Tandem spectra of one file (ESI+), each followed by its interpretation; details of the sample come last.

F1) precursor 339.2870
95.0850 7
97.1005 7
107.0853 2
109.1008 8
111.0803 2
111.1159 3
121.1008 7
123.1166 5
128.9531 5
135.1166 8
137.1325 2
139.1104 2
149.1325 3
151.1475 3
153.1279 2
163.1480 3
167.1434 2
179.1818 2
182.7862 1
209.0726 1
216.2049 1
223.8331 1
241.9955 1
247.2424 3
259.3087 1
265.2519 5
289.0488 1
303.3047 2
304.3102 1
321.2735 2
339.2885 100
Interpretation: Composition C21H39O3+; not identified further. It comes off at 43.2 min.
Annotated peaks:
- 95.0850 = C7H11+
- 97.1005 = C7H13+
- 107.0853 = C8H11+
- 109.1008 = C8H13+
- 111.0803 = C7H11O+
- 111.1159 = C8H15+
- 121.1008 = C9H13+
- 123.1166 = C9H15+
- 135.1166 = C10H15+
- 137.1325 = C10H17+
- 139.1104 = C9H15O+
- 149.1325 = C11H17+ (C10H22O3 lost)
- 151.1475 = C11H19+ (C10H20O3 lost)
- 153.1279 = C10H17O+ (C11H22O2 lost)
- 163.1480 = C12H19+ (C9H20O3 lost)
- 167.1434 = C11H19O+ (C10H20O2 lost)
- 265.2519 = C18H33O+ (C3H6O2 lost)
- 339.2885 = C21H39O3+ precursor

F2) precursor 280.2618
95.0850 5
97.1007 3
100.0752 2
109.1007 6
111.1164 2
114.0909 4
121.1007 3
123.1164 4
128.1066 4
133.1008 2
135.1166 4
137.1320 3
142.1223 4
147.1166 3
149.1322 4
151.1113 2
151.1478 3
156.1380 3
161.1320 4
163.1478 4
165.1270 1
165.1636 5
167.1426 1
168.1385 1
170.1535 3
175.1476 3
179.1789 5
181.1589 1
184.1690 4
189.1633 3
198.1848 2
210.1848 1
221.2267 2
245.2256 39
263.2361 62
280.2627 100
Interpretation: Composition C18H34NO+; not identified further. Class: Fatty Acyls. It comes off at 40.9 min.
Annotated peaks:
- 95.0850 = C7H11+ (C11H23NO lost)
- 97.1007 = C7H13+ (C11H21NO lost)
- 109.1007 = C8H13+ (C10H21NO lost)
- 114.0909 = C6H12NO+ (C12H22 lost)
- 121.1007 = C9H13+ (C9H21NO lost)
- 123.1164 = C9H15+ (C9H19NO lost)
- 128.1066 = C7H14NO+ (C11H20 lost)
- 135.1166 = C10H15+ (C8H19NO lost)
- 137.1320 = C10H17+ (C8H17NO lost)
- 142.1223 = C8H16NO+ (C10H18 lost)
- 147.1166 = C11H15+ (C7H19NO lost)
- 149.1322 = C11H17+ (C7H17NO lost)
- 151.1478 = C11H19+ (C7H15NO lost)
- 156.1380 = C9H18NO+ (C9H16 lost)
- 163.1478 = C12H19+ (C6H15NO lost)
- 165.1636 = C12H21+ (C6H13NO lost)
- 170.1535 = C10H20NO+ (C8H14 lost)
- 179.1789 = C13H23+ (C5H11NO lost)
- 184.1690 = C11H22NO+ (C7H12 lost)
- 245.2256 = C18H29+ (H2O + NH3 lost)
- 263.2361 = C18H31O+ (NH3 lost)
- 280.2627 = C18H34NO+ precursor

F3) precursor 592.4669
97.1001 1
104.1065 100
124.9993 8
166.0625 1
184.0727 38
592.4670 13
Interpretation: Lipid LPC O-24:1 (C32H66NO6P, [M+H]+), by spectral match. Belongs to ether lysophosphatidylcholine. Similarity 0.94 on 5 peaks. It comes off at 40.8 min.
Annotated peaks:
- 97.1001 = C7H13+
- 104.1065 = C5H14NO+
- 124.9993 = C2H6O4P+
- 166.0625 = C5H13NO3P+
- 184.0727 = C5H15NO4P+
- 592.4670 = C32H67NO6P+ precursor

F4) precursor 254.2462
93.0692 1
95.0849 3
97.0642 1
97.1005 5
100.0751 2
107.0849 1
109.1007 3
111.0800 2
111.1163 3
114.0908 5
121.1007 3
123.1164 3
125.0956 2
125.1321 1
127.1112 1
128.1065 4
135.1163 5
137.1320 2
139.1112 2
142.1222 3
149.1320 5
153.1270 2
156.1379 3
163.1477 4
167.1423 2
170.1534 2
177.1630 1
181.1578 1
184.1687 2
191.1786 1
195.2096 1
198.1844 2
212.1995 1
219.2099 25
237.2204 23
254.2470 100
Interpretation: Ion C16H32NO+, likely [M+H]+ of C16H31NO; structure open. Class: Fatty Acyls. It comes off at 42.6 min.
Annotated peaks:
- 95.0849 = C7H11+ (C9H21NO lost)
- 97.0642 = C6H9O+ (C10H23N lost)
- 97.1005 = C7H13+ (C9H19NO lost)
- 100.0751 = C5H10NO+ (C11H22 lost)
- 107.0849 = C8H11+ (C8H21NO lost)
- 109.1007 = C8H13+ (C8H19NO lost)
- 111.0800 = C7H11O+ (C9H21N lost)
- 111.1163 = C8H15+ (C8H17NO lost)
- 114.0908 = C6H12NO+ (C10H20 lost)
- 121.1007 = C9H13+ (C7H19NO lost)
- 123.1164 = C9H15+ (C7H17NO lost)
- 125.0956 = C8H13O+ (C8H19N lost)
- 128.1065 = C7H14NO+ (C9H18 lost)
- 135.1163 = C10H15+ (C6H17NO lost)
- 137.1320 = C10H17+ (C6H15NO lost)
- 139.1112 = C9H15O+ (C7H17N lost)
- 142.1222 = C8H16NO+ (C8H16 lost)
- 153.1270 = C10H17O+ (C6H15N lost)
- 156.1379 = C9H18NO+ (C7H14 lost)
- 167.1423 = C11H19O+ (C5H13N lost)
- 170.1534 = C10H20NO+ (C6H12 lost)
- 177.1630 = C13H21+ (C3H11NO lost)
- 184.1687 = C11H22NO+ (C5H10 lost)
- 198.1844 = C12H24NO+ (C4H8 lost)
- 219.2099 = C16H27+ (H2O + NH3 lost)
- 237.2204 = C16H29O+ (NH3 lost)
- 254.2470 = C16H32NO+ precursor

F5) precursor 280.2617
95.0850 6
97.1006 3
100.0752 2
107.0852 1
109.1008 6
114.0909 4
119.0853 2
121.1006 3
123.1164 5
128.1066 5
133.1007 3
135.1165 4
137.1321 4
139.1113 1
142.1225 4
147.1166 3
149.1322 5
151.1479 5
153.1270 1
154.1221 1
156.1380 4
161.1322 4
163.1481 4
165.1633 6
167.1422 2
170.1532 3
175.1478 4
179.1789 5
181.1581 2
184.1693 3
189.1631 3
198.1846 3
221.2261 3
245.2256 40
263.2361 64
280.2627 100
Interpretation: Composition C18H34NO+; not identified further. Class: Fatty Acyls. It comes off at 42.9 min.
Annotated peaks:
- 95.0850 = C7H11+ (C11H23NO lost)
- 97.1006 = C7H13+ (C11H21NO lost)
- 109.1008 = C8H13+ (C10H21NO lost)
- 114.0909 = C6H12NO+ (C12H22 lost)
- 121.1006 = C9H13+ (C9H21NO lost)
- 123.1164 = C9H15+ (C9H19NO lost)
- 128.1066 = C7H14NO+ (C11H20 lost)
- 133.1007 = C10H13+ (C8H21NO lost)
- 135.1165 = C10H15+ (C8H19NO lost)
- 137.1321 = C10H17+ (C8H17NO lost)
- 142.1225 = C8H16NO+ (C10H18 lost)
- 147.1166 = C11H15+ (C7H19NO lost)
- 149.1322 = C11H17+ (C7H17NO lost)
- 151.1479 = C11H19+ (C7H15NO lost)
- 156.1380 = C9H18NO+ (C9H16 lost)
- 163.1481 = C12H19+ (C6H15NO lost)
- 165.1633 = C12H21+ (C6H13NO lost)
- 170.1532 = C10H20NO+ (C8H14 lost)
- 179.1789 = C13H23+ (C5H11NO lost)
- 184.1693 = C11H22NO+ (C7H12 lost)
- 198.1846 = C12H24NO+ (C6H10 lost)
- 221.2261 = C16H29+ (C2H5NO lost)
- 245.2256 = C18H29+ (H2O + NH3 lost)
- 263.2361 = C18H31O+ (NH3 lost)
- 280.2627 = C18H34NO+ precursor

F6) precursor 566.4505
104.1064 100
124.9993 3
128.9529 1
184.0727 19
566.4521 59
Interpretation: Composition C30H65NO6P+; not identified further. Class: Glycerophospholipids. It comes off at 41.1 min.
Annotated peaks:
- 104.1064 = C5H14NO+
- 184.0727 = C5H15NO4P+
- 566.4521 = C30H65NO6P+ precursor

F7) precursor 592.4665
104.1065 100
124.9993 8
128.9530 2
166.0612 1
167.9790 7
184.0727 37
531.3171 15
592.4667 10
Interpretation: [M+H]+ of LPC O-24:1, C32H66NO6P. It comes off at 41.8 min.
Annotated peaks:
- 104.1065 = C5H14NO+
- 124.9993 = C2H6O4P+
- 184.0727 = C5H15NO4P+
- 592.4667 = C32H67NO6P+ precursor

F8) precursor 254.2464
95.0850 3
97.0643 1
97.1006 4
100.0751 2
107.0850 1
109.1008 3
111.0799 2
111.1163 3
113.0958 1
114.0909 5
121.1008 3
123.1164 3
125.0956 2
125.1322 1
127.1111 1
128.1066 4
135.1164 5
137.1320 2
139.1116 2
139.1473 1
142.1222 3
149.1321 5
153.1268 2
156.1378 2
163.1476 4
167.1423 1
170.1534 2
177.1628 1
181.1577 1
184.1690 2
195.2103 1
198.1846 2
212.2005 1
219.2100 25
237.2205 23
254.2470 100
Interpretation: Ion C16H32NO+, likely [M+H]+ of C16H31NO; structure open. Class: Fatty Acyls. It comes off at 41.6 min.
Annotated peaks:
- 95.0850 = C7H11+ (C9H21NO lost)
- 97.0643 = C6H9O+ (C10H23N lost)
- 97.1006 = C7H13+ (C9H19NO lost)
- 100.0751 = C5H10NO+ (C11H22 lost)
- 107.0850 = C8H11+ (C8H21NO lost)
- 109.1008 = C8H13+ (C8H19NO lost)
- 111.0799 = C7H11O+ (C9H21N lost)
- 111.1163 = C8H15+ (C8H17NO lost)
- 114.0909 = C6H12NO+ (C10H20 lost)
- 121.1008 = C9H13+ (C7H19NO lost)
- 123.1164 = C9H15+ (C7H17NO lost)
- 125.0956 = C8H13O+ (C8H19N lost)
- 125.1322 = C9H17+ (C7H15NO lost)
- 128.1066 = C7H14NO+ (C9H18 lost)
- 135.1164 = C10H15+ (C6H17NO lost)
- 137.1320 = C10H17+ (C6H15NO lost)
- 139.1116 = C9H15O+ (C7H17N lost)
- 142.1222 = C8H16NO+ (C8H16 lost)
- 153.1268 = C10H17O+ (C6H15N lost)
- 156.1378 = C9H18NO+ (C7H14 lost)
- 167.1423 = C11H19O+ (C5H13N lost)
- 170.1534 = C10H20NO+ (C6H12 lost)
- 181.1577 = C12H21O+ (C4H11N lost)
- 184.1690 = C11H22NO+ (C5H10 lost)
- 198.1846 = C12H24NO+ (C4H8 lost)
- 219.2100 = C16H27+ (H2O + NH3 lost)
- 237.2205 = C16H29O+ (NH3 lost)
- 254.2470 = C16H32NO+ precursor

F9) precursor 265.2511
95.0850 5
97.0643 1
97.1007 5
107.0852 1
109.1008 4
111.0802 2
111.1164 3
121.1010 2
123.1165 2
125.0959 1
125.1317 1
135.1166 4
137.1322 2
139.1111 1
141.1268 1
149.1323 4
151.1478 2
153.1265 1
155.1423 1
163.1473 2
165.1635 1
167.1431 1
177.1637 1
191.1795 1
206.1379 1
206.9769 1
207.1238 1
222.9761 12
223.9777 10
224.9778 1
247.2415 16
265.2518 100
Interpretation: Composition C18H33O+; not identified further. Class: Fatty Acyls. It comes off at 40.3 min.
Annotated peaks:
- 95.0850 = C7H11+ (C11H22O lost)
- 97.0643 = C6H9O+ (C12H24 lost)
- 97.1007 = C7H13+ (C11H20O lost)
- 107.0852 = C8H11+ (C10H22O lost)
- 109.1008 = C8H13+ (C10H20O lost)
- 111.0802 = C7H11O+ (C11H22 lost)
- 111.1164 = C8H15+ (C10H18O lost)
- 121.1010 = C9H13+ (C9H20O lost)
- 123.1165 = C9H15+ (C9H18O lost)
- 125.0959 = C8H13O+ (C10H20 lost)
- 125.1317 = C9H17+ (C9H16O lost)
- 135.1166 = C10H15+ (C8H18O lost)
- 137.1322 = C10H17+ (C8H16O lost)
- 149.1323 = C11H17+ (C7H16O lost)
- 151.1478 = C11H19+ (C7H14O lost)
- 163.1473 = C12H19+ (C6H14O lost)
- 165.1635 = C12H21+ (C6H12O lost)
- 177.1637 = C13H21+ (C5H12O lost)
- 191.1795 = C14H23+ (C4H10O lost)
- 247.2415 = C18H31+ (H2O lost)
- 265.2518 = C18H33O+ precursor

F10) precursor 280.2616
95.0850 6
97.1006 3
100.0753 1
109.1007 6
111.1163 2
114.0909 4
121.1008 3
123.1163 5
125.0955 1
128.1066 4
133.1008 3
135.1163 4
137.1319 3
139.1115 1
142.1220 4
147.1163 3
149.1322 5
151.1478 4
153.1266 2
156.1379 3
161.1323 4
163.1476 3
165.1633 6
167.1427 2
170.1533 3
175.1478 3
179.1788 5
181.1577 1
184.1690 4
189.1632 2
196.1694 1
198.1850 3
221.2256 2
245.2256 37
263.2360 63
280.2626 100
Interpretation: Composition C18H34NO+; not identified further. It comes off at 41.9 min.
Annotated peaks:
- 95.0850 = C7H11+ (C11H23NO lost)
- 97.1006 = C7H13+ (C11H21NO lost)
- 109.1007 = C8H13+ (C10H21NO lost)
- 114.0909 = C6H12NO+ (C12H22 lost)
- 121.1008 = C9H13+ (C9H21NO lost)
- 123.1163 = C9H15+ (C9H19NO lost)
- 128.1066 = C7H14NO+ (C11H20 lost)
- 133.1008 = C10H13+ (C8H21NO lost)
- 135.1163 = C10H15+ (C8H19NO lost)
- 137.1319 = C10H17+ (C8H17NO lost)
- 142.1220 = C8H16NO+ (C10H18 lost)
- 147.1163 = C11H15+ (C7H19NO lost)
- 149.1322 = C11H17+ (C7H17NO lost)
- 151.1478 = C11H19+ (C7H15NO lost)
- 156.1379 = C9H18NO+ (C9H16 lost)
- 163.1476 = C12H19+ (C6H15NO lost)
- 165.1633 = C12H21+ (C6H13NO lost)
- 170.1533 = C10H20NO+ (C8H14 lost)
- 179.1788 = C13H23+ (C5H11NO lost)
- 184.1690 = C11H22NO+ (C7H12 lost)
- 198.1850 = C12H24NO+ (C6H10 lost)
- 245.2256 = C18H29+ (H2O + NH3 lost)
- 263.2360 = C18H31O+ (NH3 lost)
- 280.2626 = C18H34NO+ precursor

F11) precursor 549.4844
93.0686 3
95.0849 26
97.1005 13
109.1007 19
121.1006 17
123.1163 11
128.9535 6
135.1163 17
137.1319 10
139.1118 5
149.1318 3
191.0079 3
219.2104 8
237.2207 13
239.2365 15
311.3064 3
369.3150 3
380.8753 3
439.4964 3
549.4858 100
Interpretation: Composition C35H65O4+; not identified further. Class: Glycerolipids. It comes off at 43.8 min.
Annotated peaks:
- 95.0849 = C7H11+
- 97.1005 = C7H13+
- 109.1007 = C8H13+
- 121.1006 = C9H13+
- 123.1163 = C9H15+
- 135.1163 = C10H15+
- 137.1319 = C10H17+
- 139.1118 = C9H15O+
- 149.1318 = C11H17+
- 219.2104 = C16H27+
- 237.2207 = C16H29O+
- 239.2365 = C16H31O+
- 549.4858 = C35H65O4+ precursor

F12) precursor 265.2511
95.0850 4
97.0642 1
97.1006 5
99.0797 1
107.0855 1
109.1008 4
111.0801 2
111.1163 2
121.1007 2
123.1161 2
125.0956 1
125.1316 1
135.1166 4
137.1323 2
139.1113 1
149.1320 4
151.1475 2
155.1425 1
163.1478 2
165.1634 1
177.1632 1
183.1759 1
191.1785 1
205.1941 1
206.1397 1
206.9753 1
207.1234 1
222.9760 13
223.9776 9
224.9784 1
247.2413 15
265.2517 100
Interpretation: Composition C18H33O+; not identified further. Class: Fatty Acyls. It comes off at 41.3 min.
Annotated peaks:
- 95.0850 = C7H11+ (C11H22O lost)
- 97.0642 = C6H9O+ (C12H24 lost)
- 97.1006 = C7H13+ (C11H20O lost)
- 107.0855 = C8H11+ (C10H22O lost)
- 109.1008 = C8H13+ (C10H20O lost)
- 111.0801 = C7H11O+ (C11H22 lost)
- 111.1163 = C8H15+ (C10H18O lost)
- 121.1007 = C9H13+ (C9H20O lost)
- 123.1161 = C9H15+ (C9H18O lost)
- 125.0956 = C8H13O+ (C10H20 lost)
- 135.1166 = C10H15+ (C8H18O lost)
- 137.1323 = C10H17+ (C8H16O lost)
- 139.1113 = C9H15O+ (C9H18 lost)
- 149.1320 = C11H17+ (C7H16O lost)
- 151.1475 = C11H19+ (C7H14O lost)
- 163.1478 = C12H19+ (C6H14O lost)
- 165.1634 = C12H21+ (C6H12O lost)
- 177.1632 = C13H21+ (C5H12O lost)
- 191.1785 = C14H23+ (C4H10O lost)
- 247.2413 = C18H31+ (H2O lost)
- 265.2517 = C18H33O+ precursor

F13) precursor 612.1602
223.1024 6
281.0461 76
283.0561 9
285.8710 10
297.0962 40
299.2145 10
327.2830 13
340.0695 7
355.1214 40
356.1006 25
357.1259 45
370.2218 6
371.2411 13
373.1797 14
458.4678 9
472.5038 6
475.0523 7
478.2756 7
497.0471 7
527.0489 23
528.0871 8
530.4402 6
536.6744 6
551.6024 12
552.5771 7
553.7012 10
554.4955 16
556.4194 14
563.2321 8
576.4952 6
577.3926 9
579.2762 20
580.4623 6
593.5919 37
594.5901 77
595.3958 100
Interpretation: Unassigned. It comes off at 44.0 min.

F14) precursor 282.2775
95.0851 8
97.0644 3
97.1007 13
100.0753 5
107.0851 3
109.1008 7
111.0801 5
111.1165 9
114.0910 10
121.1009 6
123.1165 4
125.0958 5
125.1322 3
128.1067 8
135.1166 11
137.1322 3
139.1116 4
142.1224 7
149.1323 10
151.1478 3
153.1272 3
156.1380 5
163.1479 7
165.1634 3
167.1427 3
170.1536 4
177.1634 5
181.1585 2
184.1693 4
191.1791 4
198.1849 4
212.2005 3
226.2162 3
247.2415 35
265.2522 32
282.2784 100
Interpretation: Lipid FA 18:1 amide (C18H35NO, [M+H]+), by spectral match. Belongs to fatty acid amide. It comes off at 44.2 min.
Annotated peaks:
- 95.0851 = C7H11+ (C11H25NO lost)
- 97.0644 = C6H9O+ (C12H27N lost)
- 97.1007 = C7H13+ (C11H23NO lost)
- 100.0753 = C5H10NO+ (C13H26 lost)
- 107.0851 = C8H11+ (C10H25NO lost)
- 109.1008 = C8H13+ (C10H23NO lost)
- 111.0801 = C7H11O+ (C11H25N lost)
- 111.1165 = C8H15+ (C10H21NO lost)
- 114.0910 = C6H12NO+ (C12H24 lost)
- 121.1009 = C9H13+ (C9H23NO lost)
- 123.1165 = C9H15+ (C9H21NO lost)
- 125.0958 = C8H13O+ (C10H23N lost)
- 125.1322 = C9H17+ (C9H19NO lost)
- 128.1067 = C7H14NO+ (C11H22 lost)
- 135.1166 = C10H15+ (C8H21NO lost)
- 137.1322 = C10H17+ (C8H19NO lost)
- 139.1116 = C9H15O+ (C9H21N lost)
- 142.1224 = C8H16NO+ (C10H20 lost)
- 149.1323 = C11H17+ (C7H19NO lost)
- 151.1478 = C11H19+ (C7H17NO lost)
- 153.1272 = C10H17O+ (C8H19N lost)
- 156.1380 = C9H18NO+ (C9H18 lost)
- 165.1634 = C12H21+ (C6H15NO lost)
- 167.1427 = C11H19O+ (C7H17N lost)
- 170.1536 = C10H20NO+ (C8H16 lost)
- 181.1585 = C12H21O+ (C6H15N lost)
- 184.1693 = C11H22NO+ (C7H14 lost)
- 198.1849 = C12H24NO+ (C6H12 lost)
- 212.2005 = C13H26NO+ (C5H10 lost)
- 226.2162 = C14H28NO+ (C4H8 lost)
- 247.2415 = C18H31+ (H2O + NH3 lost)
- 265.2522 = C18H33O+ (NH3 lost)
- 282.2784 = C18H36NO+ precursor

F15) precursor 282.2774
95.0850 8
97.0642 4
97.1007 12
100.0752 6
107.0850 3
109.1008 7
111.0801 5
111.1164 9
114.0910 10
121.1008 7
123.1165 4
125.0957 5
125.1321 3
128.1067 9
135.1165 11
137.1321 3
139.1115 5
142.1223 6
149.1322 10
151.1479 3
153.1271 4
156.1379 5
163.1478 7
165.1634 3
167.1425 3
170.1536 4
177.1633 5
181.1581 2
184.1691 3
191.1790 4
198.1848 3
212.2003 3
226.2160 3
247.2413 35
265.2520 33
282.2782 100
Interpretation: Lipid FA 18:1 amide (C18H35NO, [M+H]+), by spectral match. The chain is known only by its carbons and double bonds. Class: fatty acid amide. It comes off at 41.1 min.
Annotated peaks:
- 95.0850 = C7H11+ (C11H25NO lost)
- 97.0642 = C6H9O+ (C12H27N lost)
- 97.1007 = C7H13+ (C11H23NO lost)
- 100.0752 = C5H10NO+ (C13H26 lost)
- 107.0850 = C8H11+ (C10H25NO lost)
- 109.1008 = C8H13+ (C10H23NO lost)
- 111.0801 = C7H11O+ (C11H25N lost)
- 111.1164 = C8H15+ (C10H21NO lost)
- 114.0910 = C6H12NO+ (C12H24 lost)
- 121.1008 = C9H13+ (C9H23NO lost)
- 123.1165 = C9H15+ (C9H21NO lost)
- 125.0957 = C8H13O+ (C10H23N lost)
- 125.1321 = C9H17+ (C9H19NO lost)
- 128.1067 = C7H14NO+ (C11H22 lost)
- 135.1165 = C10H15+ (C8H21NO lost)
- 137.1321 = C10H17+ (C8H19NO lost)
- 139.1115 = C9H15O+ (C9H21N lost)
- 142.1223 = C8H16NO+ (C10H20 lost)
- 149.1322 = C11H17+ (C7H19NO lost)
- 151.1479 = C11H19+ (C7H17NO lost)
- 153.1271 = C10H17O+ (C8H19N lost)
- 156.1379 = C9H18NO+ (C9H18 lost)
- 165.1634 = C12H21+ (C6H15NO lost)
- 167.1425 = C11H19O+ (C7H17N lost)
- 170.1536 = C10H20NO+ (C8H16 lost)
- 181.1581 = C12H21O+ (C6H15N lost)
- 184.1691 = C11H22NO+ (C7H14 lost)
- 198.1848 = C12H24NO+ (C6H12 lost)
- 212.2003 = C13H26NO+ (C5H10 lost)
- 226.2160 = C14H28NO+ (C4H8 lost)
- 247.2413 = C18H31+ (H2O + NH3 lost)
- 265.2520 = C18H33O+ (NH3 lost)
- 282.2782 = C18H36NO+ precursor

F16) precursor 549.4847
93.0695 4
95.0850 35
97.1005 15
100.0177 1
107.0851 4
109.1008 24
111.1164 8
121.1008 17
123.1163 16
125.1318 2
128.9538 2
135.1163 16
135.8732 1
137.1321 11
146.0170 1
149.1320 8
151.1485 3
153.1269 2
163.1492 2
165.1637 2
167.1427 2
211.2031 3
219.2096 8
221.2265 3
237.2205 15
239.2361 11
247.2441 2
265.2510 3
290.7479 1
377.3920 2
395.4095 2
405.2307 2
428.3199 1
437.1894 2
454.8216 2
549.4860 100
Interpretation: Composition C35H65O4+; not identified further. Class: Glycerolipids. It comes off at 42.8 min.
Annotated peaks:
- 93.0695 = C7H9+
- 95.0850 = C7H11+
- 97.1005 = C7H13+
- 107.0851 = C8H11+
- 109.1008 = C8H13+
- 111.1164 = C8H15+
- 121.1008 = C9H13+
- 123.1163 = C9H15+
- 125.1318 = C9H17+
- 135.1163 = C10H15+
- 137.1321 = C10H17+
- 149.1320 = C11H17+
- 151.1485 = C11H19+
- 153.1269 = C10H17O+
- 165.1637 = C12H21+
- 167.1427 = C11H19O+
- 219.2096 = C16H27+
- 221.2265 = C16H29+
- 237.2205 = C16H29O+
- 239.2361 = C16H31O+
- 265.2510 = C18H33O+
- 549.4860 = C35H65O4+ precursor

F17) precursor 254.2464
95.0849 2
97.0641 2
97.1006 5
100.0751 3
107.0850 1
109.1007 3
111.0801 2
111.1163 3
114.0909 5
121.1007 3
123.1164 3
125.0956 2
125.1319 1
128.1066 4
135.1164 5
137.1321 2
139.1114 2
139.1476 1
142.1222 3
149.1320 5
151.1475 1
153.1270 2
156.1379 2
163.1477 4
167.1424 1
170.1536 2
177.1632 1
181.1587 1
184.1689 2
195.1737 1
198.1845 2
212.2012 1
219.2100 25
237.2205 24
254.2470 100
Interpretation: Ion C16H32NO+, likely [M+H]+ of C16H31NO; structure open. Class: Fatty Acyls. It comes off at 43.6 min.
Annotated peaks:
- 95.0849 = C7H11+ (C9H21NO lost)
- 97.0641 = C6H9O+ (C10H23N lost)
- 97.1006 = C7H13+ (C9H19NO lost)
- 100.0751 = C5H10NO+ (C11H22 lost)
- 107.0850 = C8H11+ (C8H21NO lost)
- 109.1007 = C8H13+ (C8H19NO lost)
- 111.0801 = C7H11O+ (C9H21N lost)
- 111.1163 = C8H15+ (C8H17NO lost)
- 114.0909 = C6H12NO+ (C10H20 lost)
- 121.1007 = C9H13+ (C7H19NO lost)
- 123.1164 = C9H15+ (C7H17NO lost)
- 125.0956 = C8H13O+ (C8H19N lost)
- 128.1066 = C7H14NO+ (C9H18 lost)
- 135.1164 = C10H15+ (C6H17NO lost)
- 137.1321 = C10H17+ (C6H15NO lost)
- 139.1114 = C9H15O+ (C7H17N lost)
- 142.1222 = C8H16NO+ (C8H16 lost)
- 153.1270 = C10H17O+ (C6H15N lost)
- 156.1379 = C9H18NO+ (C7H14 lost)
- 167.1424 = C11H19O+ (C5H13N lost)
- 170.1536 = C10H20NO+ (C6H12 lost)
- 177.1632 = C13H21+ (C3H11NO lost)
- 184.1689 = C11H22NO+ (C5H10 lost)
- 198.1845 = C12H24NO+ (C4H8 lost)
- 219.2100 = C16H27+ (H2O + NH3 lost)
- 237.2205 = C16H29O+ (NH3 lost)
- 254.2470 = C16H32NO+ precursor

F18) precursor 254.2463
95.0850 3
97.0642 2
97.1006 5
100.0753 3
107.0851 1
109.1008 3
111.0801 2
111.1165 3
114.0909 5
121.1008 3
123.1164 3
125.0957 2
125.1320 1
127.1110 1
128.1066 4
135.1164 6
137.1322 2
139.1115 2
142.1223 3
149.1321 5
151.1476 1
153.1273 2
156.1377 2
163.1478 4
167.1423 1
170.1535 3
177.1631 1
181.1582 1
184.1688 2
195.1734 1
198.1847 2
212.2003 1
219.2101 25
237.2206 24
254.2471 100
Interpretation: Ion C16H32NO+, likely [M+H]+ of C16H31NO; structure open. Class: Fatty Acyls. It comes off at 40.6 min.
Annotated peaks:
- 95.0850 = C7H11+ (C9H21NO lost)
- 97.0642 = C6H9O+ (C10H23N lost)
- 97.1006 = C7H13+ (C9H19NO lost)
- 100.0753 = C5H10NO+ (C11H22 lost)
- 107.0851 = C8H11+ (C8H21NO lost)
- 109.1008 = C8H13+ (C8H19NO lost)
- 111.0801 = C7H11O+ (C9H21N lost)
- 111.1165 = C8H15+ (C8H17NO lost)
- 114.0909 = C6H12NO+ (C10H20 lost)
- 121.1008 = C9H13+ (C7H19NO lost)
- 123.1164 = C9H15+ (C7H17NO lost)
- 125.0957 = C8H13O+ (C8H19N lost)
- 125.1320 = C9H17+ (C7H15NO lost)
- 128.1066 = C7H14NO+ (C9H18 lost)
- 135.1164 = C10H15+ (C6H17NO lost)
- 137.1322 = C10H17+ (C6H15NO lost)
- 139.1115 = C9H15O+ (C7H17N lost)
- 142.1223 = C8H16NO+ (C8H16 lost)
- 153.1273 = C10H17O+ (C6H15N lost)
- 156.1377 = C9H18NO+ (C7H14 lost)
- 167.1423 = C11H19O+ (C5H13N lost)
- 170.1535 = C10H20NO+ (C6H12 lost)
- 177.1631 = C13H21+ (C3H11NO lost)
- 181.1582 = C12H21O+ (C4H11N lost)
- 184.1688 = C11H22NO+ (C5H10 lost)
- 198.1847 = C12H24NO+ (C4H8 lost)
- 219.2101 = C16H27+ (H2O + NH3 lost)
- 237.2206 = C16H29O+ (NH3 lost)
- 254.2471 = C16H32NO+ precursor

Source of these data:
Sample origin: Homo sapiens
Acquired on: LTQ Orbitrap Velos
Time: 7 hours
Material: Calu-3 2B4 cells
Method: lipidomics, positive mode
Treatment: MERS-CoV delta4b mutant infection
Data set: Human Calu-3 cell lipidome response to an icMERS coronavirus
